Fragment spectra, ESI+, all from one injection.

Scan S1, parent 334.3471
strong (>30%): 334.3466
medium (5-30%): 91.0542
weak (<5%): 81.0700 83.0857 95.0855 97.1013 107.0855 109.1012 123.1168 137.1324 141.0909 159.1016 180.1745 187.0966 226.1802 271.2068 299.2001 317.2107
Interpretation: The ion is C23H44N+. (p = 0.93). Retention time: 10.2 min.
Peak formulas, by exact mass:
m/z 81.0700 C6H9+
m/z 91.0542 C7H7+
m/z 95.0855 C7H11+
m/z 109.1012 C8H13+
m/z 123.1168 C9H15+
m/z 334.3466 C23H44N+ precursor

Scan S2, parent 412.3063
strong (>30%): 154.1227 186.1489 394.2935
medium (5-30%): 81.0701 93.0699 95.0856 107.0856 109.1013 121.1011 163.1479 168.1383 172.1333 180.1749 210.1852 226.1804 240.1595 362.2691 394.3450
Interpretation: Ion C23H42NO5+, likely [M+H]+ of C23H41NO5; structure open. (p = 0.94). Retention time: 10.2 min.
Peak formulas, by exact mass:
m/z 81.0701 C6H9+
m/z 93.0699 C7H9+
m/z 95.0856 C7H11+
m/z 107.0856 C8H11+
m/z 109.1013 C8H13+
m/z 154.1227 C9H16NO+
m/z 163.1479 C12H19+
m/z 168.1383 C10H18NO+
m/z 172.1333 C9H18NO2+
m/z 180.1749 C12H22N+
m/z 186.1489 C10H20NO2+
m/z 210.1852 C13H24NO+
m/z 226.1804 C13H24NO2+
m/z 240.1595 C13H22NO3+
m/z 362.2691 C22H36NO3+ (loss of CH6O2)

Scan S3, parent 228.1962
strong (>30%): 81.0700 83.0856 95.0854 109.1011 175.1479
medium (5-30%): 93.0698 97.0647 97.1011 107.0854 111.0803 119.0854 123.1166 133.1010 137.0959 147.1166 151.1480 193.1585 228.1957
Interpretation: The ion is C13H26NO2+. Likely class: Fatty Acyls. (p = 1.00). Retention time: 10.3 min.
Peak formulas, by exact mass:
m/z 81.0700 C6H9+
m/z 83.0856 C6H11+
m/z 93.0698 C7H9+
m/z 95.0854 C7H11+
m/z 97.0647 C6H9O+
m/z 97.1011 C7H13+
m/z 107.0854 C8H11+
m/z 109.1011 C8H13+
m/z 111.0803 C7H11O+
m/z 119.0854 C9H11+
m/z 123.1166 C9H15+
m/z 133.1010 C10H13+ (loss of C3H13NO2)
m/z 147.1166 C11H15+ (loss of C2H11NO2)
m/z 151.1480 C11H19+ (loss of C2H7NO2)
m/z 175.1479 C13H19+ (loss of 2 H2O + NH3)
m/z 193.1585 C13H21O+ (loss of H2O + NH3)
m/z 228.1957 C13H26NO2+ precursor

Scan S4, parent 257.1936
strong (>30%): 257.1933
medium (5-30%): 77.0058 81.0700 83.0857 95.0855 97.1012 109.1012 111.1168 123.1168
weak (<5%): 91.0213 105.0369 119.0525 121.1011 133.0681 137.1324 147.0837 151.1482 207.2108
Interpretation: The ion is C15H29OS+. (p = 0.95). Retention time: 10.3 min.
Peak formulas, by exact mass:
m/z 77.0058 C2H5OS+
m/z 81.0700 C6H9+
m/z 83.0857 C6H11+
m/z 91.0213 C3H7OS+
m/z 95.0855 C7H11+
m/z 97.1012 C7H13+
m/z 105.0369 C4H9OS+
m/z 109.1012 C8H13+
m/z 111.1168 C8H15+
m/z 119.0525 C5H11OS+
m/z 123.1168 C9H15+
m/z 133.0681 C6H13OS+
m/z 137.1324 C10H17+
m/z 147.0837 C7H15OS+
m/z 151.1482 C11H19+
m/z 207.2108 C15H27+ (loss of H2OS)
m/z 257.1933 C15H29OS+ precursor

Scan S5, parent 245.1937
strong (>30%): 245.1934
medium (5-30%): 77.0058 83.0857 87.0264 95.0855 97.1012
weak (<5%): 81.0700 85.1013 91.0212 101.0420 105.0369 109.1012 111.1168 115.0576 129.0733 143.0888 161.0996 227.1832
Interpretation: Ion C14H29OS+, likely [M+H]+ of C14H28OS; structure open. (p = 0.90). Retention time: 10.3 min.
Peak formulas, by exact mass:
m/z 77.0058 C2H5OS+
m/z 81.0700 C6H9+
m/z 83.0857 C6H11+
m/z 85.1013 C6H13+
m/z 87.0264 C4H7S+
m/z 91.0212 C3H7OS+
m/z 95.0855 C7H11+
m/z 97.1012 C7H13+
m/z 101.0420 C5H9S+
m/z 105.0369 C4H9OS+
m/z 109.1012 C8H13+
m/z 111.1168 C8H15+
m/z 115.0576 C6H11S+
m/z 129.0733 C7H13S+
m/z 143.0888 C8H15S+
m/z 161.0996 C8H17OS+ (loss of C6H12)
m/z 227.1832 C14H27S+ (loss of H2O)
m/z 245.1934 C14H29OS+ precursor

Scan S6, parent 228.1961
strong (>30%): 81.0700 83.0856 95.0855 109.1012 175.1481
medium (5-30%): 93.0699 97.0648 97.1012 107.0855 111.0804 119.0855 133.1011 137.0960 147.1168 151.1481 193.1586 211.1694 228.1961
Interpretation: The ion is C13H26NO2+. Likely class: Fatty Acyls. (p = 1.00). Retention time: 10.4 min.
Peak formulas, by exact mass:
m/z 81.0700 C6H9+
m/z 83.0856 C6H11+
m/z 93.0699 C7H9+
m/z 95.0855 C7H11+
m/z 97.0648 C6H9O+
m/z 97.1012 C7H13+
m/z 107.0855 C8H11+
m/z 109.1012 C8H13+
m/z 111.0804 C7H11O+
m/z 119.0855 C9H11+
m/z 133.1011 C10H13+ (loss of C3H13NO2)
m/z 147.1168 C11H15+ (loss of C2H11NO2)
m/z 151.1481 C11H19+ (loss of C2H7NO2)
m/z 175.1481 C13H19+ (loss of 2 H2O + NH3)
m/z 193.1586 C13H21O+ (loss of H2O + NH3)
m/z 211.1694 C13H23O2+ (loss of NH3)
m/z 228.1961 C13H26NO2+ precursor

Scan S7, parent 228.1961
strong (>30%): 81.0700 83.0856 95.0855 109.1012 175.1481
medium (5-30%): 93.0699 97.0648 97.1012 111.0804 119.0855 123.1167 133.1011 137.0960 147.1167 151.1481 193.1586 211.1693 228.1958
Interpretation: The ion is C13H26NO2+. Likely class: Fatty Acyls. (p = 1.00). Retention time: 10.5 min.
Peak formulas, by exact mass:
m/z 81.0700 C6H9+
m/z 83.0856 C6H11+
m/z 93.0699 C7H9+
m/z 95.0855 C7H11+
m/z 97.0648 C6H9O+
m/z 97.1012 C7H13+
m/z 109.1012 C8H13+
m/z 111.0804 C7H11O+
m/z 119.0855 C9H11+
m/z 123.1167 C9H15+
m/z 133.1011 C10H13+ (loss of C3H13NO2)
m/z 147.1167 C11H15+ (loss of C2H11NO2)
m/z 151.1481 C11H19+ (loss of C2H7NO2)
m/z 175.1481 C13H19+ (loss of 2 H2O + NH3)
m/z 193.1586 C13H21O+ (loss of H2O + NH3)
m/z 211.1693 C13H23O2+ (loss of NH3)
m/z 228.1958 C13H26NO2+ precursor

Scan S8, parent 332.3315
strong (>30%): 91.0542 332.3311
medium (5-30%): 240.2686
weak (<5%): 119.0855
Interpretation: Benzyl-dimethyl-tetradecylammonium, CCCCCCCCCCCCCC[N+](C)(C)Cc1ccccc1 or a close isomer (C23H42N, [M]+). Likely class: Benzene and substituted derivatives. (p = 0.98). Retention time: 10.5 min.
Ranked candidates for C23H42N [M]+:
Benzyl-dimethyl-tetradecylammonium, CCCCCCCCCCCCCC[N+](C)(C)Cc1ccccc1 (0.49)
not listed (0.51)
Peak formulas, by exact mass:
m/z 91.0542 C7H7+
m/z 240.2686 C16H34N+ (loss of C7H8)
m/z 332.3311 C23H42N+ precursor

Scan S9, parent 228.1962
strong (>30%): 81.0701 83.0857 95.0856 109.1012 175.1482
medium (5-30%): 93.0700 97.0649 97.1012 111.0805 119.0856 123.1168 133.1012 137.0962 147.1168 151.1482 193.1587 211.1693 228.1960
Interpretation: The ion is C13H26NO2+. (p = 1.00). Retention time: 10.6 min.
Peak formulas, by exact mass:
m/z 81.0701 C6H9+
m/z 83.0857 C6H11+
m/z 93.0700 C7H9+
m/z 95.0856 C7H11+
m/z 97.0649 C6H9O+
m/z 97.1012 C7H13+
m/z 109.1012 C8H13+
m/z 111.0805 C7H11O+
m/z 119.0856 C9H11+
m/z 123.1168 C9H15+
m/z 133.1012 C10H13+ (loss of C3H13NO2)
m/z 147.1168 C11H15+ (loss of C2H11NO2)
m/z 151.1482 C11H19+ (loss of C2H7NO2)
m/z 175.1482 C13H19+ (loss of 2 H2O + NH3)
m/z 193.1587 C13H21O+ (loss of H2O + NH3)
m/z 211.1693 C13H23O2+ (loss of NH3)
m/z 228.1960 C13H26NO2+ precursor

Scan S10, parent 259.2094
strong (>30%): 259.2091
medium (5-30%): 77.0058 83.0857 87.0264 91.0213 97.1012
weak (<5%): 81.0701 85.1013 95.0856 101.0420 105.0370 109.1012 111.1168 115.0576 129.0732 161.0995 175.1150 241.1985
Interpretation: Ion C15H31OS+, likely [M+H]+ of C15H30OS; structure open. (p = 0.92). Retention time: 10.6 min.
Peak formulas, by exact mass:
m/z 77.0058 C2H5OS+
m/z 81.0701 C6H9+
m/z 83.0857 C6H11+
m/z 85.1013 C6H13+
m/z 87.0264 C4H7S+
m/z 91.0213 C3H7OS+
m/z 95.0856 C7H11+
m/z 97.1012 C7H13+
m/z 101.0420 C5H9S+
m/z 105.0370 C4H9OS+
m/z 109.1012 C8H13+
m/z 111.1168 C8H15+
m/z 115.0576 C6H11S+
m/z 129.0732 C7H13S+
m/z 161.0995 C8H17OS+ (loss of C7H14)
m/z 175.1150 C9H19OS+ (loss of C6H12)
m/z 241.1985 C15H29S+ (loss of H2O)
m/z 259.2091 C15H31OS+ precursor

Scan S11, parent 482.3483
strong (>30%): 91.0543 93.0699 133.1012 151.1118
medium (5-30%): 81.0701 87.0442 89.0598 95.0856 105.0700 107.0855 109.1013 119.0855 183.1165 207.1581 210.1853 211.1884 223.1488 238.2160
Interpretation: Tentative composition C27H48NO6+. (p = 0.66). Retention time: 10.7 min.
Peak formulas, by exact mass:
m/z 81.0701 C6H9+
m/z 87.0442 C4H7O2+
m/z 91.0543 C7H7+
m/z 93.0699 C7H9+
m/z 95.0856 C7H11+
m/z 105.0700 C8H9+
m/z 107.0855 C8H11+
m/z 109.1013 C8H13+
m/z 119.0855 C9H11+
m/z 133.1012 C10H13+
m/z 151.1118 C10H15O+
m/z 183.1165 C14H15+
m/z 207.1581 C10H23O4+
m/z 210.1853 C13H24NO+
m/z 223.1488 C17H19+
m/z 238.2160 C15H28NO+

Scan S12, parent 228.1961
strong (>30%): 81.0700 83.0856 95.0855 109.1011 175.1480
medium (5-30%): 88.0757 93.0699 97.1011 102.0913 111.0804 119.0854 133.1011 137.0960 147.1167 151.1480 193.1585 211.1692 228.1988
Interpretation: The ion is C13H26NO2+. (p = 1.00). Retention time: 10.7 min.
Peak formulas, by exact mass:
m/z 81.0700 C6H9+
m/z 83.0856 C6H11+
m/z 88.0757 C4H10NO+
m/z 93.0699 C7H9+
m/z 95.0855 C7H11+
m/z 97.1011 C7H13+
m/z 102.0913 C5H12NO+
m/z 109.1011 C8H13+
m/z 111.0804 C7H11O+
m/z 119.0854 C9H11+
m/z 133.1011 C10H13+ (loss of C3H13NO2)
m/z 147.1167 C11H15+ (loss of C2H11NO2)
m/z 151.1480 C11H19+ (loss of C2H7NO2)
m/z 175.1480 C13H19+ (loss of 2 H2O + NH3)
m/z 193.1585 C13H21O+ (loss of H2O + NH3)
m/z 211.1692 C13H23O2+ (loss of NH3)

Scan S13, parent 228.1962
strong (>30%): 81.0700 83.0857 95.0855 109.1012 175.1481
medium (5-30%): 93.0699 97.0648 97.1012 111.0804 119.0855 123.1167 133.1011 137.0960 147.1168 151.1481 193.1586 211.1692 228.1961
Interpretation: The ion is C13H26NO2+. Likely class: Fatty Acyls. (p = 1.00). Retention time: 10.8 min.
Peak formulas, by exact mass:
m/z 81.0700 C6H9+
m/z 83.0857 C6H11+
m/z 93.0699 C7H9+
m/z 95.0855 C7H11+
m/z 97.0648 C6H9O+
m/z 97.1012 C7H13+
m/z 109.1012 C8H13+
m/z 111.0804 C7H11O+
m/z 119.0855 C9H11+
m/z 123.1167 C9H15+
m/z 133.1011 C10H13+ (loss of C3H13NO2)
m/z 147.1168 C11H15+ (loss of C2H11NO2)
m/z 151.1481 C11H19+ (loss of C2H7NO2)
m/z 175.1481 C13H19+ (loss of 2 H2O + NH3)
m/z 193.1586 C13H21O+ (loss of H2O + NH3)
m/z 211.1692 C13H23O2+ (loss of NH3)
m/z 228.1961 C13H26NO2+ precursor

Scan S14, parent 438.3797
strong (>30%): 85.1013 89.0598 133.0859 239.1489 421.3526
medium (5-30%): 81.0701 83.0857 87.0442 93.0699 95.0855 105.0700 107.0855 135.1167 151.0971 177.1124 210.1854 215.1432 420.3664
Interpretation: Ion C23H52NO6+, likely [M+NH4]+ of C23H48O6; structure open. (p = 0.94). Retention time: 10.8 min.
Ranked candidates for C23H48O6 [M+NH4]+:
2-[2-[2-[2-(2-tridecoxyethoxy)ethoxy]ethoxy]ethoxy]ethanol, CCCCCCCCCCCCCOCCOCCOCCOCCOCCO (0.30)
not listed (0.70)
Peak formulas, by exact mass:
m/z 81.0701 C6H9+
m/z 83.0857 C6H11+
m/z 85.1013 C6H13+
m/z 87.0442 C4H7O2+
m/z 93.0699 C7H9+
m/z 95.0855 C7H11+
m/z 105.0700 C8H9+
m/z 107.0855 C8H11+
m/z 135.1167 C10H15+
m/z 151.0971 C6H15O4+
m/z 210.1854 C13H24NO+
m/z 239.1489 C10H23O6+
m/z 421.3526 C23H49O6+ (loss of NH3)

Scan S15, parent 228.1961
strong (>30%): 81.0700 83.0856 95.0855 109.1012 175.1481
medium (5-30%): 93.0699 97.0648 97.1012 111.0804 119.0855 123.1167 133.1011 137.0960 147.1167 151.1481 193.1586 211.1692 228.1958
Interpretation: The ion is C13H26NO2+. (p = 1.00). Retention time: 10.9 min.
Peak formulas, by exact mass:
m/z 81.0700 C6H9+
m/z 83.0856 C6H11+
m/z 93.0699 C7H9+
m/z 95.0855 C7H11+
m/z 97.0648 C6H9O+
m/z 97.1012 C7H13+
m/z 109.1012 C8H13+
m/z 111.0804 C7H11O+
m/z 119.0855 C9H11+
m/z 123.1167 C9H15+
m/z 133.1011 C10H13+ (loss of C3H13NO2)
m/z 147.1167 C11H15+ (loss of C2H11NO2)
m/z 151.1481 C11H19+ (loss of C2H7NO2)
m/z 175.1481 C13H19+ (loss of 2 H2O + NH3)
m/z 193.1586 C13H21O+ (loss of H2O + NH3)
m/z 211.1692 C13H23O2+ (loss of NH3)
m/z 228.1958 C13H26NO2+ precursor

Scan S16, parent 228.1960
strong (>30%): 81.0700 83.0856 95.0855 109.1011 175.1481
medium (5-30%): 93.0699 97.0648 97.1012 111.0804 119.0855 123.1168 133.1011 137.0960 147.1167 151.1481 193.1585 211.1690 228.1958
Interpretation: The ion is C13H26NO2+. Likely class: Fatty Acyls. (p = 1.00). Retention time: 11.0 min.
Peak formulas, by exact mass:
m/z 81.0700 C6H9+
m/z 83.0856 C6H11+
m/z 93.0699 C7H9+
m/z 95.0855 C7H11+
m/z 97.0648 C6H9O+
m/z 97.1012 C7H13+
m/z 109.1011 C8H13+
m/z 111.0804 C7H11O+
m/z 119.0855 C9H11+
m/z 123.1168 C9H15+
m/z 133.1011 C10H13+ (loss of C3H13NO2)
m/z 147.1167 C11H15+ (loss of C2H11NO2)
m/z 151.1481 C11H19+ (loss of C2H7NO2)
m/z 175.1481 C13H19+ (loss of 2 H2O + NH3)
m/z 193.1585 C13H21O+ (loss of H2O + NH3)
m/z 211.1690 C13H23O2+ (loss of NH3)
m/z 228.1958 C13H26NO2+ precursor

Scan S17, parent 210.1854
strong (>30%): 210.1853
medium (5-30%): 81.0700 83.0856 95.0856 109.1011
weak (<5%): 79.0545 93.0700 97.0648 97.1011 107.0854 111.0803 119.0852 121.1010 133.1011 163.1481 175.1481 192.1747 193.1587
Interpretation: The ion is C13H24NO+. (p = 1.00). Retention time: 11.0 min.
Peak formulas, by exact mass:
m/z 79.0545 C6H7+
m/z 81.0700 C6H9+
m/z 83.0856 C6H11+
m/z 93.0700 C7H9+
m/z 95.0856 C7H11+
m/z 97.0648 C6H9O+
m/z 97.1011 C7H13+
m/z 107.0854 C8H11+
m/z 109.1011 C8H13+
m/z 111.0803 C7H11O+ (loss of C6H13N)
m/z 133.1011 C10H13+ (loss of C3H11NO)
m/z 163.1481 C12H19+ (loss of CH5NO)
m/z 175.1481 C13H19+ (loss of H2O + NH3)
m/z 192.1747 C13H22N+ (loss of H2O)
m/z 193.1587 C13H21O+ (loss of NH3)
m/z 210.1853 C13H24NO+ precursor

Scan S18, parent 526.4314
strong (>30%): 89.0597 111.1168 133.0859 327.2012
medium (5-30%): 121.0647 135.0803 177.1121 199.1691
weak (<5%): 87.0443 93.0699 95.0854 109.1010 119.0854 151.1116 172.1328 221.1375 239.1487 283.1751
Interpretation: Ion C27H60NO8+, likely [M+NH4]+ of C27H56O8; structure open. Likely class: Organooxygen compounds. (p = 0.94). Retention time: 11.1 min.
Ranked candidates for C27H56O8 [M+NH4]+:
CCCCCCCCCCCCCOCCOCCOCCOCCOCCOCCOCCO (0.19)
CCCCCCCCCCCC(C)OCCOCCOCCOCCOCCOCCOCCO (in silico) (0.10)
not listed (0.71)
Peak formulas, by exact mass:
m/z 93.0699 C7H9+
m/z 109.1010 C8H13+
m/z 111.1168 C8H15+
m/z 121.0647 C8H9O+
m/z 135.0803 C9H11O+
m/z 199.1691 C12H23O2+
m/z 239.1487 C10H23O6+
m/z 283.1751 C12H27O7+
m/z 327.2012 C14H31O8+

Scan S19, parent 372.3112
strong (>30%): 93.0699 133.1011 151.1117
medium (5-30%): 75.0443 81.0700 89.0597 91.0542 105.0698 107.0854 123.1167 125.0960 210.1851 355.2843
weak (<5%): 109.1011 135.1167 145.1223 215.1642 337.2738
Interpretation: Ion C21H42NO4+, likely [M+NH4]+ of C21H38O4; structure open. (p = 0.77). Retention time: 11.1 min.
Peak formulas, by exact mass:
m/z 75.0443 C3H7O2+
m/z 81.0700 C6H9+
m/z 91.0542 C7H7+
m/z 93.0699 C7H9+
m/z 105.0698 C8H9+
m/z 107.0854 C8H11+
m/z 123.1167 C9H15+
m/z 125.0960 C8H13O+
m/z 133.1011 C10H13+
m/z 151.1117 C10H15O+
m/z 210.1851 C13H24NO+
m/z 355.2843 C21H39O4+ (loss of NH3)

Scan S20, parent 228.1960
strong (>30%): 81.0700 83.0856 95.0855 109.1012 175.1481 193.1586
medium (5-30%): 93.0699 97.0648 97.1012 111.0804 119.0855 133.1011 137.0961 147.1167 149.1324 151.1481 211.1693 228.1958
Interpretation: The ion is C13H26NO2+. Likely class: Fatty Acyls. (p = 1.00). Retention time: 11.1 min.
Peak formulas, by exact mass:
m/z 81.0700 C6H9+
m/z 83.0856 C6H11+
m/z 93.0699 C7H9+
m/z 95.0855 C7H11+
m/z 97.0648 C6H9O+
m/z 97.1012 C7H13+
m/z 109.1012 C8H13+
m/z 111.0804 C7H11O+
m/z 119.0855 C9H11+
m/z 133.1011 C10H13+ (loss of C3H13NO2)
m/z 147.1167 C11H15+ (loss of C2H11NO2)
m/z 149.1324 C11H17+ (loss of C2H9NO2)
m/z 151.1481 C11H19+ (loss of C2H7NO2)
m/z 175.1481 C13H19+ (loss of 2 H2O + NH3)
m/z 193.1586 C13H21O+ (loss of H2O + NH3)
m/z 211.1693 C13H23O2+ (loss of NH3)
m/z 228.1958 C13H26NO2+ precursor

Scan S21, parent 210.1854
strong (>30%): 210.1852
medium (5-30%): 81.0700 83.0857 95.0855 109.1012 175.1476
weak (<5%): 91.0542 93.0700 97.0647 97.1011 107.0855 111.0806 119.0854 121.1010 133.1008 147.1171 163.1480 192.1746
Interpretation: The ion is C13H24NO+. (p = 1.00). Retention time: 11.1 min.
Peak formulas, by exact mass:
m/z 81.0700 C6H9+
m/z 83.0857 C6H11+
m/z 91.0542 C7H7+
m/z 93.0700 C7H9+
m/z 95.0855 C7H11+
m/z 97.0647 C6H9O+
m/z 97.1011 C7H13+
m/z 107.0855 C8H11+
m/z 109.1012 C8H13+
m/z 111.0806 C7H11O+ (loss of C6H13N)
m/z 133.1008 C10H13+ (loss of C3H11NO)
m/z 147.1171 C11H15+ (loss of C2H9NO)
m/z 163.1480 C12H19+ (loss of CH5NO)
m/z 175.1476 C13H19+ (loss of H2O + NH3)
m/z 192.1746 C13H22N+ (loss of H2O)
m/z 210.1852 C13H24NO+ precursor

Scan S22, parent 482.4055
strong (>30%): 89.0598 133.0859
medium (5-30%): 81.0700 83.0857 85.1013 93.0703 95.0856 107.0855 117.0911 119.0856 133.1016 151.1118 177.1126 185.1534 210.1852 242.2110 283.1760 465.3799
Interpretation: Ion C25H56NO7+, likely [M+NH4]+ of C25H52O7; structure open. Likely class: Organooxygen compounds. (p = 0.91). Retention time: 11.1 min.
Ranked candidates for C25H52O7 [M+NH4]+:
CCCCCCCCCCCCCOCCOCCOCCOCCOCCOCCO (0.30)
CC(C)CCCCCCCCCCOCCOCCOCCOCCOCCOCCO (0.09)
not listed (0.61)
Peak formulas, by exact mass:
m/z 81.0700 C6H9+
m/z 83.0857 C6H11+
m/z 85.1013 C6H13+
m/z 93.0703 C7H9+
m/z 95.0856 C7H11+
m/z 107.0855 C8H11+
m/z 117.0911 C6H13O2+
m/z 119.0856 C9H11+
m/z 133.1016 C10H13+
m/z 151.1118 C10H15O+
m/z 185.1534 C11H21O2+
m/z 210.1852 C13H24NO+
m/z 242.2110 C14H28NO2+
m/z 283.1760 C12H27O7+
m/z 465.3799 C25H53O7+ (loss of NH3)

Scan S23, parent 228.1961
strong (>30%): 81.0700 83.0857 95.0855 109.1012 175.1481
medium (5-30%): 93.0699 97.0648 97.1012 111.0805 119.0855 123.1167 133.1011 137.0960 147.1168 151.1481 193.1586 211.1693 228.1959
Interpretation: The ion is C13H26NO2+. Likely class: Fatty Acyls. (p = 1.00). Retention time: 11.2 min.
Peak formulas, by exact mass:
m/z 81.0700 C6H9+
m/z 83.0857 C6H11+
m/z 93.0699 C7H9+
m/z 95.0855 C7H11+
m/z 97.0648 C6H9O+
m/z 97.1012 C7H13+
m/z 109.1012 C8H13+
m/z 111.0805 C7H11O+
m/z 119.0855 C9H11+
m/z 123.1167 C9H15+
m/z 133.1011 C10H13+ (loss of C3H13NO2)
m/z 147.1168 C11H15+ (loss of C2H11NO2)
m/z 151.1481 C11H19+ (loss of C2H7NO2)
m/z 175.1481 C13H19+ (loss of 2 H2O + NH3)
m/z 193.1586 C13H21O+ (loss of H2O + NH3)
m/z 211.1693 C13H23O2+ (loss of NH3)
m/z 228.1959 C13H26NO2+ precursor

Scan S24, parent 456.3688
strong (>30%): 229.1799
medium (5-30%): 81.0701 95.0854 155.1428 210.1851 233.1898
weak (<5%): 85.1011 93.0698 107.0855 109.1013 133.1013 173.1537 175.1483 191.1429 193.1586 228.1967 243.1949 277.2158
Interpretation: The ion is C26H50NO5+. Likely class: Glycerolipids. (p = 0.96). Retention time: 11.2 min.
Peak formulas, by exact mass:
m/z 81.0701 C6H9+
m/z 95.0854 C7H11+
m/z 109.1013 C8H13+
m/z 133.1013 C10H13+
m/z 155.1428 C10H19O+
m/z 175.1483 C13H19+
m/z 210.1851 C13H24NO+
m/z 228.1967 C13H26NO2+
m/z 229.1799 C13H25O3+
m/z 233.1898 C16H25O+
m/z 243.1949 C14H27O3+

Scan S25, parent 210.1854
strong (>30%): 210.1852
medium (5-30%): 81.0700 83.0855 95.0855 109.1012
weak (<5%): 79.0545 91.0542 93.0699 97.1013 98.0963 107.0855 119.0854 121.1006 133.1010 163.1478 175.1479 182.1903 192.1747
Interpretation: The ion is C13H24NO+. (p = 1.00). Retention time: 11.2 min.
Peak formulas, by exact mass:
m/z 79.0545 C6H7+
m/z 81.0700 C6H9+
m/z 83.0855 C6H11+
m/z 91.0542 C7H7+
m/z 93.0699 C7H9+
m/z 95.0855 C7H11+
m/z 97.1013 C7H13+
m/z 98.0963 C6H12N+
m/z 107.0855 C8H11+
m/z 109.1012 C8H13+
m/z 133.1010 C10H13+ (loss of C3H11NO)
m/z 163.1478 C12H19+ (loss of CH5NO)
m/z 175.1479 C13H19+ (loss of H2O + NH3)
m/z 182.1903 C12H24N+ (loss of CO)
m/z 192.1747 C13H22N+ (loss of H2O)
m/z 210.1852 C13H24NO+ precursor

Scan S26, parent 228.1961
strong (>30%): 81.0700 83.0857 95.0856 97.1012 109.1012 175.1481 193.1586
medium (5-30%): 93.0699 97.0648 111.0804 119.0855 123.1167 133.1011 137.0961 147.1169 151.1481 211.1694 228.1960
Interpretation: The ion is C13H26NO2+. Likely class: Fatty Acyls. (p = 1.00). Retention time: 11.3 min.
Peak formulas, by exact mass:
m/z 81.0700 C6H9+
m/z 83.0857 C6H11+
m/z 93.0699 C7H9+
m/z 95.0856 C7H11+
m/z 97.0648 C6H9O+
m/z 97.1012 C7H13+
m/z 109.1012 C8H13+
m/z 111.0804 C7H11O+
m/z 119.0855 C9H11+
m/z 123.1167 C9H15+
m/z 133.1011 C10H13+ (loss of C3H13NO2)
m/z 147.1169 C11H15+ (loss of C2H11NO2)
m/z 151.1481 C11H19+ (loss of C2H7NO2)
m/z 175.1481 C13H19+ (loss of 2 H2O + NH3)
m/z 193.1586 C13H21O+ (loss of H2O + NH3)
m/z 211.1694 C13H23O2+ (loss of NH3)
m/z 228.1960 C13H26NO2+ precursor

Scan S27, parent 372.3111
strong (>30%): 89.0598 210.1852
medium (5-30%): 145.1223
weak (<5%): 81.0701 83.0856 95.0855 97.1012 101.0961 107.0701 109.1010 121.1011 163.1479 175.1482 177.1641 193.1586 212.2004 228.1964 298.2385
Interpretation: The ion is C21H42NO4+. (p = 0.94). Retention time: 11.3 min.
Peak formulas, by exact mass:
m/z 145.1223 C8H17O2+
m/z 210.1852 C13H24NO+

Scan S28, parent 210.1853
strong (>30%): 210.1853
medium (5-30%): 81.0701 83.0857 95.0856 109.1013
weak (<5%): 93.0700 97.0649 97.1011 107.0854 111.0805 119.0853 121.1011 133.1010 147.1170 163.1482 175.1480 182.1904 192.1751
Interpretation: The ion is C13H24NO+. (p = 1.00) Possibly an in-source product of S27. Retention time: 11.3 min.
Peak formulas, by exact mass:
m/z 81.0701 C6H9+
m/z 83.0857 C6H11+
m/z 93.0700 C7H9+
m/z 95.0856 C7H11+
m/z 97.0649 C6H9O+
m/z 97.1011 C7H13+
m/z 107.0854 C8H11+
m/z 109.1013 C8H13+
m/z 111.0805 C7H11O+ (loss of C6H13N)
m/z 133.1010 C10H13+ (loss of C3H11NO)
m/z 147.1170 C11H15+ (loss of C2H9NO)
m/z 163.1482 C12H19+ (loss of CH5NO)
m/z 175.1480 C13H19+ (loss of H2O + NH3)
m/z 182.1904 C12H24N+ (loss of CO)
m/z 192.1751 C13H22N+ (loss of H2O)
m/z 210.1853 C13H24NO+ precursor

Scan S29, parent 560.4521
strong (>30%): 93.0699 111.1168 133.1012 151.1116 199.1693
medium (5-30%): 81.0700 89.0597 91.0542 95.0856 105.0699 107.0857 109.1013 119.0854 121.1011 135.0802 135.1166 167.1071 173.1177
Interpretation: Level 4: C31H62NO7+. Retention time: 11.4 min.
Peak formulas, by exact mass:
m/z 81.0700 C6H9+
m/z 91.0542 C7H7+
m/z 93.0699 C7H9+
m/z 95.0856 C7H11+
m/z 105.0699 C8H9+
m/z 107.0857 C8H11+
m/z 109.1013 C8H13+
m/z 111.1168 C8H15+
m/z 119.0854 C9H11+
m/z 133.1012 C10H13+
m/z 135.0802 C9H11O+
m/z 135.1166 C10H15+
m/z 151.1116 C10H15O+
m/z 167.1071 C10H15O2+
m/z 173.1177 C9H17O3+
m/z 199.1693 C12H23O2+

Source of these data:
Source given for the study: environmental samples
Instrument: Q Exactive
Preparation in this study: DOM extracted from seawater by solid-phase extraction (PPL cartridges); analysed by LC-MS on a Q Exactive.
Extract: solid-phase extraction (PPL)
Material: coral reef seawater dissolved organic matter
Setting: coral reef
Method: Q Exactive LC-MS
Title: DOM - Curacao Coral Reef
Tags: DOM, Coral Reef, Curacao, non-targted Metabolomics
